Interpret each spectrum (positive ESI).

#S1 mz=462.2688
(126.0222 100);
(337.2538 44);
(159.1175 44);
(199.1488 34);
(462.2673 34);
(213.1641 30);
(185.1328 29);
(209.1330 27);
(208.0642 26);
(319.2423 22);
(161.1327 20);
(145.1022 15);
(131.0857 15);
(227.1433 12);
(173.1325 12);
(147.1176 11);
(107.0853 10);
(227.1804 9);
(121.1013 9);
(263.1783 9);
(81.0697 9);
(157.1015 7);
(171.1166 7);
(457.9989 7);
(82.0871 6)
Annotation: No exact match. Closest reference: taurohyocholic acid, CC(CCC(=O)NCCS(=O)(=O)O)C1CCC2C3C(O)C(O)C4CC(O)CCC4(C)C3CCC12C ([M+H-2H2O]+ 480.2778), shifted by -18.0106 (-H2O). (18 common, 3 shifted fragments) Ion formula C26H40NO4S+. Treat the relationship as a lead only. tR 2.4 min.
Peak formulas, by exact mass: 81.0697 = C6H9+; 107.0853 = C8H11+; 126.0222 = C2H8NO3S+; 145.1022 = C11H13+; 157.1015 = C12H13+; 159.1175 = C12H15+; 161.1327 = C12H17+; 171.1166 = C13H15+; 173.1325 = C13H17+; 185.1328 = C14H17+; 199.1488 = C15H19+; 208.0642 = C7H14NO4S+; 209.1330 = C16H17+; 213.1641 = C16H21+; 227.1433 = C16H19O+; 227.1804 = C17H23+; 319.2423 = C24H31+; 337.2538 = C24H33O+; 462.2673 = C26H40NO4S+ precursor

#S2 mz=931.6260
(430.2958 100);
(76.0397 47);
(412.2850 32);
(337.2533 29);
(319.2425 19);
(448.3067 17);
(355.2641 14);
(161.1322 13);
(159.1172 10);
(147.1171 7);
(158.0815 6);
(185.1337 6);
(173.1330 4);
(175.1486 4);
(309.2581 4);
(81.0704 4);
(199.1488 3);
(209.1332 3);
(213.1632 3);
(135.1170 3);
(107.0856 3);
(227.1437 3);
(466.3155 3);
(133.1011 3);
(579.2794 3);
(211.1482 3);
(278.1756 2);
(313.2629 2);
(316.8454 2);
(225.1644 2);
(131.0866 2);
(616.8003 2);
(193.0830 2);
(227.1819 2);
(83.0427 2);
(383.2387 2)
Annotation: Ion formula C52H87N2O12+; adduct and structure open. Class: Steroids and steroid derivatives. tR 2.9 min.
Possible structures for C26H43NO6 [2M+H]+ (probability): 0.30 glycohyocholic acid, CC(CCC(=O)NCC(=O)O)C1CCC2C3C(O)C(O)C4CC(O)CCC4(C)C3CCC12C; 0.70 other
Peak formulas, by exact mass: 76.0397 = C2H6NO2+; 158.0815 = C7H12NO3+; 159.1172 = C12H15+; 161.1322 = C12H17+; 173.1330 = C13H17+; 175.1486 = C13H19+; 185.1337 = C14H17+; 319.2425 = C24H31+; 337.2533 = C24H33O+; 355.2641 = C24H35O2+; 412.2850 = C26H38NO3+; 430.2958 = C26H40NO4+; 448.3067 = C26H42NO5+

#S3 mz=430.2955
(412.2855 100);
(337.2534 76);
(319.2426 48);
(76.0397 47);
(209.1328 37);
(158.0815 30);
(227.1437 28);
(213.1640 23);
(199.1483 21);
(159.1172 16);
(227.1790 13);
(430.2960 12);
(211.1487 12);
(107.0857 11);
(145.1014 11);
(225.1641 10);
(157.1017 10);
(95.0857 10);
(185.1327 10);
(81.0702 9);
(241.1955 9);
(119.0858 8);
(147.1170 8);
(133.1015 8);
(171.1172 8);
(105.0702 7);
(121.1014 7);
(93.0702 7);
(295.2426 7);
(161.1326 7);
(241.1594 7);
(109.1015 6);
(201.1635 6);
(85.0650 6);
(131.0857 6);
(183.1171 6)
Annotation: C26H43NO6, seen as [M+H-2H2O]+. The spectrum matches glycocholic acid, CC(CCC(=O)NCC(=O)O)C1CCC2C3C(O)CC4CC(O)CCC4(C)C3CC(O)C12C (MSI level 2). Compound class: Lipids and lipid-like molecules / Steroids and steroid derivatives. tR 3.1 min.
Peak formulas, by exact mass: 76.0397 = C2H6NO2+; 81.0702 = C6H9+; 85.0650 = C5H9O+; 93.0702 = C7H9+; 95.0857 = C7H11+; 105.0702 = C8H9+; 107.0857 = C8H11+; 109.1015 = C8H13+; 119.0858 = C9H11+; 131.0857 = C10H11+; 133.1015 = C10H13+; 145.1014 = C11H13+; 157.1017 = C12H13+; 158.0815 = C7H12NO3+; 159.1172 = C12H15+; 161.1326 = C12H17+; 171.1172 = C13H15+; 183.1171 = C14H15+; 185.1327 = C14H17+; 199.1483 = C15H19+; 201.1635 = C15H21+; 209.1328 = C16H17+; 211.1487 = C16H19+; 213.1640 = C16H21+; 225.1641 = C17H21+; 227.1437 = C16H19O+; 227.1790 = C17H23+; 241.1594 = C17H21O+; 241.1955 = C18H25+; 295.2426 = C22H31+; 319.2426 = C24H31+; 337.2534 = C24H33O+ (C2H7NO3 lost); 412.2855 = C26H38NO3+ (H2O lost); 430.2960 = C26H40NO4+ precursor

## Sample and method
Instrument: Q Exactive
Study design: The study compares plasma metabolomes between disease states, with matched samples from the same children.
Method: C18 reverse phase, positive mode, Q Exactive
Extract: methanol-water 1:1
Run type: standard
Material: standard mix of compounds
Title: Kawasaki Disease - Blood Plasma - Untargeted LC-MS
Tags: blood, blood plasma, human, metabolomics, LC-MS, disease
